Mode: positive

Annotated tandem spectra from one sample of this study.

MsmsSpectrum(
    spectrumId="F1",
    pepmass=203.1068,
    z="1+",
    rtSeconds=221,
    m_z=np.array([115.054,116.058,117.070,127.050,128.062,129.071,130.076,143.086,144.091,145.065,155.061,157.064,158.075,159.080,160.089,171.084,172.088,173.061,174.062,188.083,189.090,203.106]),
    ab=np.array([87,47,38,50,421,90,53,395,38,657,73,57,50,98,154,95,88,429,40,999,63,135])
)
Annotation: Ion formula C13H15O2+; adduct and structure open. Likely class: Naphthalenes.
Peak assignments: 115.054 C9H7+ (loss of C4H8O2); 128.062 C10H8+•; 143.086 C11H11+ (loss of C2H4O2); 145.065 C10H9O+ (loss of C3H6O); 157.064 C11H9O+ (loss of C2H6O); 159.080 C11H11O+ (loss of C2H4O); 160.089 C11H12O+•; 173.061 C11H9O2+ (loss of C2H6); 188.083 C12H12O2+•; 189.090 C12H13O2+ (loss of CH2); 203.106 C13H15O2+ precursor

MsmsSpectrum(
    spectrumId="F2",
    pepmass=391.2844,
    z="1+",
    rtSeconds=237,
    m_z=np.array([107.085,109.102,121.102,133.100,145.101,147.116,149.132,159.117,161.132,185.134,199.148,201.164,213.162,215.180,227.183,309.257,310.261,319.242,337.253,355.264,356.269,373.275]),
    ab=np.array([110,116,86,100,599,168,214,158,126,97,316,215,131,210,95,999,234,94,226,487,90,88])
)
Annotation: Level 2: 12-Ketolithocholic acid | C24H38O4 | [M+H]+ | CC(CCC(=O)O)C1CCC2C3CCC4CC(O)CCC4(C)C3CC(=O)C12C.
Peak assignments: 107.085 C8H11+; 109.102 C8H13+; 121.102 C9H13+; 145.101 C11H13+; 147.116 C11H15+; 149.132 C11H17+; 159.117 C12H15+; 161.132 C12H17+; 185.134 C14H17+; 199.148 C15H19+; 201.164 C15H21+; 215.180 C16H23+; 309.257 C23H33+ (loss of CH6O4); 319.242 C24H31+ (loss of H8O4); 337.253 C24H33O+ (loss of 3 H2O); 355.264 C24H35O2+ (loss of 2 H2O); 373.275 C24H37O3+ (loss of H2O)

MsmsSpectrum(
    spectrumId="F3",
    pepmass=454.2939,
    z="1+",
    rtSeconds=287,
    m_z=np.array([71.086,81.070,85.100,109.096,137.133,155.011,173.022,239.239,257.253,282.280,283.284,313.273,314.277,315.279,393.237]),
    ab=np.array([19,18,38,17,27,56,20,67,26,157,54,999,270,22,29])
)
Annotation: Level 3: LPE 16:0 | C21H44NO7P | [M+H]+. The spectrum gives chain length, not branching or attachment site.
Peak assignments: 155.011 C3H8O5P+; 282.280 C18H36NO+; 313.273 C19H37O3+

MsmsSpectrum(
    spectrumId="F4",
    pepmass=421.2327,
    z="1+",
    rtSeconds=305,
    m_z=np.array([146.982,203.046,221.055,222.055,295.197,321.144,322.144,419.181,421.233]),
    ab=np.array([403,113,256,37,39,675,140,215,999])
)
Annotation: Likely formula C18H39O7P ([M+Na]+, ion C18H39NaO7P+).
Peak assignments: 146.982 C2H5NaO4P+; 221.055 C6H15NaO5P+; 321.144 C12H27NaO6P+; 421.233 C18H39NaO7P+ precursor
Ranked candidates for C18H39O7P [M+Na]+: 0.17 Tri(butoxyethyl)phosphate, CCCCOCCOP(=O)(OCCOCCCC)OCCOCCCC; 0.83 other

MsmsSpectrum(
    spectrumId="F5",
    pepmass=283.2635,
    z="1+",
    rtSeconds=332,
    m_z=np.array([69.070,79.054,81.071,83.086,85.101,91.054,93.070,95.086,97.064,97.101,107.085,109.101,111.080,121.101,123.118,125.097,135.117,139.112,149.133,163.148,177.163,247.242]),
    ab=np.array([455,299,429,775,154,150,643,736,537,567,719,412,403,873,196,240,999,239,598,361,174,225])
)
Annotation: Ion formula C18H35O2+; adduct and structure open.
Peak assignments: 69.070 C5H9+; 79.054 C6H7+; 81.071 C6H9+; 83.086 C6H11+; 85.101 C6H13+; 91.054 C7H7+; 93.070 C7H9+; 95.086 C7H11+; 97.064 C6H9O+; 97.101 C7H13+; 107.085 C8H11+; 109.101 C8H13+; 111.080 C7H11O+; 121.101 C9H13+; 123.118 C9H15+; 125.097 C8H13O+; 135.117 C10H15+; 139.112 C9H15O+; 149.133 C11H17+; 247.242 C18H31+ (loss of 2 H2O)

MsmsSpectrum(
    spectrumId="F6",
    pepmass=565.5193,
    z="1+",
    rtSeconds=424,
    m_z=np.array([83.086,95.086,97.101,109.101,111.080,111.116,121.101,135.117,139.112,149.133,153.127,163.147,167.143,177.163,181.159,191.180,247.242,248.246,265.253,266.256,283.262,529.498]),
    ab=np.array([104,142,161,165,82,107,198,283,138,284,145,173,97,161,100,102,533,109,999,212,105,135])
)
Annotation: Ion formula C36H69O4+; adduct and structure open.
Peak assignments: 83.086 C6H11+; 95.086 C7H11+; 97.101 C7H13+; 109.101 C8H13+; 111.080 C7H11O+; 111.116 C8H15+; 121.101 C9H13+; 135.117 C10H15+; 139.112 C9H15O+; 149.133 C11H17+; 153.127 C10H17O+; 163.147 C12H19+; 167.143 C11H19O+; 181.159 C12H21O+; 191.180 C14H23+; 247.242 C18H31+; 265.253 C18H33O+; 529.498 C36H65O2+ (loss of 2 H2O)

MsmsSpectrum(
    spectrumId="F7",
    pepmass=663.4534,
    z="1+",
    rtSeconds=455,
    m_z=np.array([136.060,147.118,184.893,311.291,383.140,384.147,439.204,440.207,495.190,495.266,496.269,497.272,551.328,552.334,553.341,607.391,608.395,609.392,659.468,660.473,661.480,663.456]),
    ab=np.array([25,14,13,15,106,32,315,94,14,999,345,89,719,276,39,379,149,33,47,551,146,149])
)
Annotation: Ion formula C42H64O4P+; adduct and structure open. Likely class: Organic phosphoric acids and derivatives.
Peak assignments: 383.140 C22H24O4P+; 439.204 C26H32O4P+; 495.266 C30H40O4P+; 551.328 C34H48O4P+; 607.391 C38H56O4P+ (loss of C4H8); 663.456 C42H64O4P+ precursor

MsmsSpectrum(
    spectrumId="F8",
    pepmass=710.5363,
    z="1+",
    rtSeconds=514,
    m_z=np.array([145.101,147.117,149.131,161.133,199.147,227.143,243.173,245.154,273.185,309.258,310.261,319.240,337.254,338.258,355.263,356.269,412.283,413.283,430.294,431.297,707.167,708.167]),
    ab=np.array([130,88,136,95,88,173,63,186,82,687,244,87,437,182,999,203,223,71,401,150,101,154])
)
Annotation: Likely formula C44H71NO6 ([M+H]+, ion C44H72NO6+). Likely class: Steroids and steroid derivatives.
Peak assignments: 145.101 C11H13+; 147.117 C11H15+; 161.133 C12H17+; 227.143 C16H19O+; 245.154 C16H21O2+; 273.185 C18H25O2+; 309.258 C23H33+; 337.254 C24H33O+; 355.263 C24H35O2+; 412.283 C23H40O6+•; 430.294 C26H40NO4+
Ranked candidates for C44H71NO6 [M+H]+: 0.21 CCCCCC=CCC=CCCCCCCCC(=O)OC1CCC2(C)C(CCC3C2CC(=O)C2(C)C(C(C)CCC(=O)NCC(=O)O)CCC32)C1 (in silico); 0.79 other

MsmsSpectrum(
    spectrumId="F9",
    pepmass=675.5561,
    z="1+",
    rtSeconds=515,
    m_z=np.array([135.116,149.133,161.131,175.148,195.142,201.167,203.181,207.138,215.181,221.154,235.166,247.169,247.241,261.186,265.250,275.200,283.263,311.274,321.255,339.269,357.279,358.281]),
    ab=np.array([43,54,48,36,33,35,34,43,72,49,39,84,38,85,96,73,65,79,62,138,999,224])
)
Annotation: Ion formula C42H75O6+; adduct and structure open.
Peak assignments: 135.116 C10H15+; 149.133 C11H17+; 207.138 C13H19O2+; 221.154 C14H21O2+; 247.169 C16H23O2+; 261.186 C17H25O2+; 275.200 C18H27O2+; 283.263 C18H35O2+; 311.274 C23H35+; 339.269 C24H35O+; 357.279 C24H37O2+

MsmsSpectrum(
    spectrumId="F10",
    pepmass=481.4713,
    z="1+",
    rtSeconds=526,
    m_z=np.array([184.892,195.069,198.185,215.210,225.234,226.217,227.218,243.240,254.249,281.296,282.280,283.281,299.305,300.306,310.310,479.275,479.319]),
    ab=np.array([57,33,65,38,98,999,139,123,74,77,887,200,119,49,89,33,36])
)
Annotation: Likely formula C30H60N2O2 ([M+H]+, ion C30H61N2O2+).
Peak assignments: 198.185 C12H24NO+; 226.217 C14H28NO+; 254.249 C16H32NO+; 281.296 C18H37N2+; 282.280 C18H36NO+; 299.305 C18H39N2O+; 310.310 C20H40NO+
Ranked candidates for C30H60N2O2 [M+H]+: 0.18 CCCCCCCCCCCCCCCC(=O)NCCNC(=O)CCCCCCCCCCC (in silico); 0.82 other
